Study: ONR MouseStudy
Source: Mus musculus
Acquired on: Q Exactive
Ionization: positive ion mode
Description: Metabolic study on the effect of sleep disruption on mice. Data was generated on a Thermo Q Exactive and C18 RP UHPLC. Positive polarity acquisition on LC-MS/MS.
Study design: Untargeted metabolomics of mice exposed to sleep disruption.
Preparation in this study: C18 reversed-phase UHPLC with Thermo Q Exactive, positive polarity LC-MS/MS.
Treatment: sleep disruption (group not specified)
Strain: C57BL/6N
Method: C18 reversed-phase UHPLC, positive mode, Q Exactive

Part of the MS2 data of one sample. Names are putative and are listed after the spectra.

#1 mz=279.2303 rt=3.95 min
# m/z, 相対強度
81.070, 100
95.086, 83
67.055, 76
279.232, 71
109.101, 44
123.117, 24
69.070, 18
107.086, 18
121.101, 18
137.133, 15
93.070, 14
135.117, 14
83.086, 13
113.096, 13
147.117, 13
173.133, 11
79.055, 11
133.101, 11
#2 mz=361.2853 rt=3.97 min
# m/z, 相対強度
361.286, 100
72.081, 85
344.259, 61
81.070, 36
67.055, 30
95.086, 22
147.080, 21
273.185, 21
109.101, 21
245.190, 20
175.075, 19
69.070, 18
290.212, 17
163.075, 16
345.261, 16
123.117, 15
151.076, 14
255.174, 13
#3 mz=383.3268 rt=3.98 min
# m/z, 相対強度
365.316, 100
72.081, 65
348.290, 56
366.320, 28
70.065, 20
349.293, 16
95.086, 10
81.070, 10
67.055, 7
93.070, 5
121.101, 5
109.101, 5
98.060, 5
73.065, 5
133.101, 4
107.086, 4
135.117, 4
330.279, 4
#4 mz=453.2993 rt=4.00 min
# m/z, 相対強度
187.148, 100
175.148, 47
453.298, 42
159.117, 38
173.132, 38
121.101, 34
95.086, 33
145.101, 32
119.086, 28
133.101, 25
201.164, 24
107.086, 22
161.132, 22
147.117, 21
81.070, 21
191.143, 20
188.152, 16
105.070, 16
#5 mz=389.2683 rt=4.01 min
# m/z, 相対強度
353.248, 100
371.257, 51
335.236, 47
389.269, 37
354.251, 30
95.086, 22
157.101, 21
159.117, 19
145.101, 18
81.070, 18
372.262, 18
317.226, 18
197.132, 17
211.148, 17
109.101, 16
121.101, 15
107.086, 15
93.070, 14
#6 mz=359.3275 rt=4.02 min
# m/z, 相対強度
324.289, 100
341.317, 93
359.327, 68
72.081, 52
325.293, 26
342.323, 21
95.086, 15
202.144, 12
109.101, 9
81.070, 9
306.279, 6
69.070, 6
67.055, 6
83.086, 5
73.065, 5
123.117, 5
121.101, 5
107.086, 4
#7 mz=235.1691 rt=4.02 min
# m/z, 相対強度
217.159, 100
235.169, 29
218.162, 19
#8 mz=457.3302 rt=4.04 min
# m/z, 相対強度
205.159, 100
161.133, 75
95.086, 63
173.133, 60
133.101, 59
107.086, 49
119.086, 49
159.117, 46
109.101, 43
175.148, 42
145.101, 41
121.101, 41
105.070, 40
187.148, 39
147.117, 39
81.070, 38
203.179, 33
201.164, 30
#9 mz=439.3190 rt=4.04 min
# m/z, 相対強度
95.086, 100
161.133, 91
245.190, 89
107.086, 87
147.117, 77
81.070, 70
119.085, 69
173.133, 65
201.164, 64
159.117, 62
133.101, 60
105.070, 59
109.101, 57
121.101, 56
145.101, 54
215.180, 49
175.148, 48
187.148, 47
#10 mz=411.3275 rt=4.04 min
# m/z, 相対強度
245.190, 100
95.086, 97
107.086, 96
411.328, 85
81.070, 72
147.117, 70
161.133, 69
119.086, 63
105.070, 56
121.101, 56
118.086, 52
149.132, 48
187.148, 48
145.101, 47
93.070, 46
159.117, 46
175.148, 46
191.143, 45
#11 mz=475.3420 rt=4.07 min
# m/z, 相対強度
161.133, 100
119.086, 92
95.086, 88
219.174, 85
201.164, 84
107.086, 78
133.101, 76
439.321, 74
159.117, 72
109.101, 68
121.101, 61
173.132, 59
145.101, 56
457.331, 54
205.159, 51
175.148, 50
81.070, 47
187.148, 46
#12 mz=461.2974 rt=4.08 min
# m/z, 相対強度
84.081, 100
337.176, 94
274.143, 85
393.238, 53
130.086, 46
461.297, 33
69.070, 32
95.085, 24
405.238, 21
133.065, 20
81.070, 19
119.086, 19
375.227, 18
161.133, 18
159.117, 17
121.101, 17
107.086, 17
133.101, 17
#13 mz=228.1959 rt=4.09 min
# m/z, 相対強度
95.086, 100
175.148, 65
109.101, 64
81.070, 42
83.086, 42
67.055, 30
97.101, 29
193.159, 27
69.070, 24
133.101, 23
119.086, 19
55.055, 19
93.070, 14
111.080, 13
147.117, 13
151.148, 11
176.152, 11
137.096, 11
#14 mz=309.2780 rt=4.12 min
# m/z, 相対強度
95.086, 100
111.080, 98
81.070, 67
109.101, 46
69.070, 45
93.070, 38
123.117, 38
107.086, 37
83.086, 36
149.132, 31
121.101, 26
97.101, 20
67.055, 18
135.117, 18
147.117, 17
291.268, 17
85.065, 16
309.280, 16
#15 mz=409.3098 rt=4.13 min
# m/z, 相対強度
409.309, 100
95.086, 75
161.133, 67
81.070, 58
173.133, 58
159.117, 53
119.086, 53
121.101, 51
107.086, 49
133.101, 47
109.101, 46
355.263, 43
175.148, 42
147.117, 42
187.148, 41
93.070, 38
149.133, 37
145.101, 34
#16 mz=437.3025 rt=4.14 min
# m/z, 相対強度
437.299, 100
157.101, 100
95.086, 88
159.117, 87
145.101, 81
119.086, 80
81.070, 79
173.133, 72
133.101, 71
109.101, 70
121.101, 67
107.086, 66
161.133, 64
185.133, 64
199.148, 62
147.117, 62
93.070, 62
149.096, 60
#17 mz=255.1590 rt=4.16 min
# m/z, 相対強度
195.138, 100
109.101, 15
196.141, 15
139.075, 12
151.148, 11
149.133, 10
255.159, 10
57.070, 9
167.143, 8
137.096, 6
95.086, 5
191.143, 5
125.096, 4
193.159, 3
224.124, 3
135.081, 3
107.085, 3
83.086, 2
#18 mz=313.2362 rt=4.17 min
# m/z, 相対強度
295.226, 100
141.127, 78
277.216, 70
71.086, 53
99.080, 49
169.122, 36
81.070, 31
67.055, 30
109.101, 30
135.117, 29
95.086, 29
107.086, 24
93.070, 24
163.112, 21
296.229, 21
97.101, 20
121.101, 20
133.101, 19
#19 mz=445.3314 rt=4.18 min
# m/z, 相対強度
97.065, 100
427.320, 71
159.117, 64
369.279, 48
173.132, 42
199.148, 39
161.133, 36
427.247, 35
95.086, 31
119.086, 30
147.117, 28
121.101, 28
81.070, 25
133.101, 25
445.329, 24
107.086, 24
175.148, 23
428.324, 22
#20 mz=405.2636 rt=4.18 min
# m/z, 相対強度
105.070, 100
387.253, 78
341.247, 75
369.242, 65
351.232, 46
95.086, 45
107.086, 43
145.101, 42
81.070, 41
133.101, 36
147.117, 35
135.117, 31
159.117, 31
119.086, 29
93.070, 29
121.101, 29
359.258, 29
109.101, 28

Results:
1 (279.2303): Composition C18H31O2+; not identified further.
Peak formulas, by exact mass: 67.055 C5H7+; 69.070 C5H9+; 79.055 C6H7+; 81.070 C6H9+; 83.086 C6H11+; 93.070 C7H9+; 95.086 C7H11+; 107.086 C8H11+; 109.101 C8H13+; 113.096 C7H13O+; 123.117 C9H15+; 135.117 C10H15+; 137.133 C10H17+; 147.117 C11H15+; 279.232 C18H31O2+ (precursor)
2 (361.2853): Best ion formula, uncertain: C22H37N2O2+.
Peak formulas, by exact mass: 67.055 C5H7+; 69.070 C5H9+; 72.081 C4H10N+; 81.070 C6H9+; 95.086 C7H11+; 109.101 C8H13+; 123.117 C9H15+; 147.080 C10H11O+; 151.076 C9H11O2+; 163.075 C10H11O2+; 175.075 C11H11O2+; 245.190 C17H25O+; 273.185 C18H25O2+; 290.212 C18H28NO2+; 344.259 C22H34NO2+; 361.286 C22H37N2O2+ (precursor)
3 (383.3268): C22H43N2O3+; most likely C22H42N2O3 as [M+H]+. No structure assigned.
Peak formulas, by exact mass: 67.055 C5H7+; 70.065 C4H8N+; 72.081 C4H10N+; 73.065 C4H9O+; 81.070 C6H9+; 93.070 C7H9+; 95.086 C7H11+; 98.060 C5H8NO+; 109.101 C8H13+; 348.290 C22H38NO2+; 365.316 C22H41N2O2+
4 (453.2993): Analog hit: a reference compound | CC1(C(=O)O)CCC2(C)CCC3(C)C(=C2C1)CC(=O)C1C2(C)CCC(=O)C(C)(C)C2CCC13C | [M+H]+ | delta -16.0313 | -CH4. Likely C29H40O4, observed as [M+H]+. The scaffold is a hypothesis.
Peak formulas, by exact mass: 81.070 C6H9+; 95.086 C7H11+; 105.070 C8H9+; 107.086 C8H11+; 119.086 C9H11+; 145.101 C11H13+; 147.117 C11H15+; 159.117 C12H15+; 161.132 C12H17+; 173.132 C13H17+; 175.148 C13H19+; 187.148 C14H19+; 453.298 C29H41O4+ (precursor)
5 (389.2683): Composition C24H37O4+; not identified further. Class: Steroids and steroid derivatives.
Peak formulas, by exact mass: 81.070 C6H9+; 93.070 C7H9+; 95.086 C7H11+; 107.086 C8H11+; 109.101 C8H13+; 145.101 C11H13+; 157.101 C12H13+; 159.117 C12H15+; 197.132 C15H17+; 211.148 C16H19+; 317.226 C24H29+; 335.236 C24H31O+; 353.248 C24H33O2+; 371.257 C24H35O3+; 389.269 C24H37O4+ (precursor)
6 (359.3275): C20H43N2O3+; most likely C20H42N2O3 as [M+H]+. No structure assigned.
Chance of each structure for C20H42N2O3 [M+H]+: NCCCCNC(=O)CCCCCCCCC(O)CCCCCCO (in silico), p=9%; NCCCCNC(=O)CCCCCCCC(O)CCCCCCCO (in silico), p=7%; something else, p=84%
Peak formulas, by exact mass: 67.055 C5H7+; 69.070 C5H9+; 72.081 C4H10N+; 73.065 C4H9O+; 81.070 C6H9+; 83.086 C6H11+; 95.086 C7H11+; 107.086 C8H11+; 109.101 C8H13+; 123.117 C9H15+; 202.144 C10H20NO3+; 306.279 C20H36NO+; 324.289 C20H38NO2+; 341.317 C20H41N2O2+; 359.327 C20H43N2O3+ (precursor)
7 (235.1691): Composition C15H23O2+; not identified further.
Peak formulas, by exact mass: 217.159 C15H21O+; 235.169 C15H23O2+ (precursor)
8 (457.3302): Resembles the [M+H]+ spectrum of 3-Hydroxy-11-ursen-28,13-olide (CC1CCC23CCC4(C)C5(C)CCC6C(C)(C)C(O)CCC6(C)C5C=CC4(OC2=O)C3C1C, m/z 455.3520); the precursor differs by +O -CH2. Ion C29H45O4+, neutral C29H44O4. Treat the relationship as a lead only. Possibly an in-source product of 11.
Peak formulas, by exact mass: 81.070 C6H9+; 95.086 C7H11+; 105.070 C8H9+; 107.086 C8H11+; 109.101 C8H13+; 119.086 C9H11+; 145.101 C11H13+; 147.117 C11H15+; 159.117 C12H15+; 161.133 C12H17+; 173.133 C13H17+; 175.148 C13H19+; 187.148 C14H19+; 201.164 C15H21+; 203.179 C15H23+; 205.159 C14H21O+
9 (439.3190): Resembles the [M+H-H2O]+ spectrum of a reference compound (CC(=CCCC(C)C1CCC2(C)C3=CCC4C(C)(C)C(=O)CCC4(C)C3CCC12C)C(=O)O, m/z 437.3414); the precursor differs by +O -CH2. Ion formula C29H43O3+. The scaffold is a hypothesis. Possibly an in-source product of 11.
Peak formulas, by exact mass: 81.070 C6H9+; 95.086 C7H11+; 105.070 C8H9+; 107.086 C8H11+; 109.101 C8H13+; 119.085 C9H11+; 145.101 C11H13+; 147.117 C11H15+; 159.117 C12H15+; 161.133 C12H17+; 173.133 C13H17+; 175.148 C13H19+; 187.148 C14H19+; 201.164 C15H21+; 215.180 C16H23+
10 (411.3275): Composition C28H43O2+; not identified further.
Peak formulas, by exact mass: 81.070 C6H9+; 93.070 C7H9+; 95.086 C7H11+; 105.070 C8H9+; 107.086 C8H11+; 119.086 C9H11+; 145.101 C11H13+; 147.117 C11H15+; 149.132 C11H17+; 159.117 C12H15+; 161.133 C12H17+; 175.148 C13H19+; 187.148 C14H19+; 191.143 C13H19O+; 245.190 C17H25O+; 411.328 C28H43O2+ (precursor)
11 (475.3420): Composition C29H47O5+; not identified further.
Peak formulas, by exact mass: 81.070 C6H9+; 95.086 C7H11+; 107.086 C8H11+; 109.101 C8H13+; 119.086 C9H11+; 145.101 C11H13+; 159.117 C12H15+; 161.133 C12H17+; 173.132 C13H17+; 175.148 C13H19+; 187.148 C14H19+; 201.164 C15H21+; 205.159 C14H21O+; 219.174 C15H23O+; 439.321 C29H43O3+; 457.331 C29H45O4+
12 (461.2974): Composition C26H41N2O5+; not identified further.
Peak formulas, by exact mass: 69.070 C5H9+; 81.070 C6H9+; 84.081 C5H10N+; 95.085 C7H11+; 107.086 C8H11+; 119.086 C9H11+; 130.086 C6H12NO2+; 133.065 C9H9O+; 159.117 C12H15+; 161.133 C12H17+; 274.143 C16H20NO3+; 337.176 C17H25N2O5+; 375.227 C21H31N2O4+; 393.238 C21H33N2O5+; 405.238 C22H33N2O5+; 461.297 C26H41N2O5+ (precursor)
13 (228.1959): Composition C13H26NO2+; not identified further. Class: Fatty Acyls.
Peak formulas, by exact mass: 55.055 C4H7+; 67.055 C5H7+; 69.070 C5H9+; 81.070 C6H9+; 83.086 C6H11+; 93.070 C7H9+; 95.086 C7H11+; 97.101 C7H13+; 109.101 C8H13+; 111.080 C7H11O+; 119.086 C9H11+; 147.117 C11H15+; 151.148 C11H19+; 175.148 C13H19+; 193.159 C13H21O+
14 (309.2780): Composition C20H37O2+; not identified further. Class: Fatty Acyls.
Peak formulas, by exact mass: 67.055 C5H7+; 69.070 C5H9+; 81.070 C6H9+; 83.086 C6H11+; 85.065 C5H9O+; 93.070 C7H9+; 95.086 C7H11+; 97.101 C7H13+; 107.086 C8H11+; 109.101 C8H13+; 111.080 C7H11O+; 123.117 C9H15+; 135.117 C10H15+; 147.117 C11H15+; 149.132 C11H17+; 291.268 C20H35O+; 309.280 C20H37O2+ (precursor)
15 (409.3098): Composition C28H41O2+; not identified further.
Peak formulas, by exact mass: 81.070 C6H9+; 93.070 C7H9+; 95.086 C7H11+; 107.086 C8H11+; 109.101 C8H13+; 119.086 C9H11+; 145.101 C11H13+; 147.117 C11H15+; 149.133 C11H17+; 159.117 C12H15+; 161.133 C12H17+; 173.133 C13H17+; 175.148 C13H19+; 187.148 C14H19+; 355.263 C24H35O2+; 409.309 C28H41O2+ (precursor)
16 (437.3025): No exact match. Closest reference: enoxolone, CC1(C(=O)O)CCC2(C)CCC3(C)C(=CC(=O)C4C5(C)CCC(O)C(C)(C)C5CCC43C)C2C1 ([M+H-H2O]+ 453.3363), shifted by -16.0313 (-CH4). That gives C29H41O3+. The scaffold is a hypothesis.
Peak formulas, by exact mass: 81.070 C6H9+; 93.070 C7H9+; 95.086 C7H11+; 107.086 C8H11+; 109.101 C8H13+; 119.086 C9H11+; 145.101 C11H13+; 147.117 C11H15+; 149.096 C10H13O+; 157.101 C12H13+; 159.117 C12H15+; 161.133 C12H17+; 173.133 C13H17+; 185.133 C14H17+; 199.148 C15H19+
17 (255.1590): C14H23O4+; most likely C14H22O4 as [M+H]+. No structure assigned.
Peak formulas, by exact mass: 57.070 C4H9+; 95.086 C7H11+; 109.101 C8H13+; 137.096 C9H13O+; 139.075 C8H11O2+; 149.133 C11H17+; 151.148 C11H19+; 167.143 C11H19O+; 191.143 C13H19O+; 195.138 C12H19O2+; 255.159 C14H23O4+ (precursor)
18 (313.2362): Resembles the [M+H]+ spectrum of FA 18:2;O (m/z 297.2424); the precursor differs by +O. So [M+H]+ of C18H32O4. Reads as an extra oxygen (hydroxylated or oxidized form). The link is tentative.
Peak formulas, by exact mass: 67.055 C5H7+; 71.086 C5H11+; 81.070 C6H9+; 93.070 C7H9+; 95.086 C7H11+; 97.101 C7H13+; 99.080 C6H11O+; 107.086 C8H11+; 109.101 C8H13+; 135.117 C10H15+; 163.112 C11H15O+; 169.122 C10H17O2+; 277.216 C18H29O2+; 295.226 C18H31O3+
19 (445.3314): C28H45O4+; most likely C28H44O4 as [M+H]+. No structure assigned.
Peak formulas, by exact mass: 81.070 C6H9+; 95.086 C7H11+; 97.065 C6H9O+; 107.086 C8H11+; 119.086 C9H11+; 147.117 C11H15+; 159.117 C12H15+; 161.133 C12H17+; 173.132 C13H17+; 175.148 C13H19+; 199.148 C15H19+; 369.279 C25H37O2+; 427.320 C28H43O3+; 445.329 C28H45O4+ (precursor)
20 (405.2636): Composition C24H37O5+; not identified further. Class: Steroids and steroid derivatives.
Peak formulas, by exact mass: 81.070 C6H9+; 93.070 C7H9+; 95.086 C7H11+; 105.070 C8H9+; 107.086 C8H11+; 109.101 C8H13+; 119.086 C9H11+; 135.117 C10H15+; 145.101 C11H13+; 147.117 C11H15+; 159.117 C12H15+; 341.247 C23H33O2+; 351.232 C24H31O2+; 359.258 C23H35O3+; 369.242 C24H33O3+; 387.253 C24H35O4+
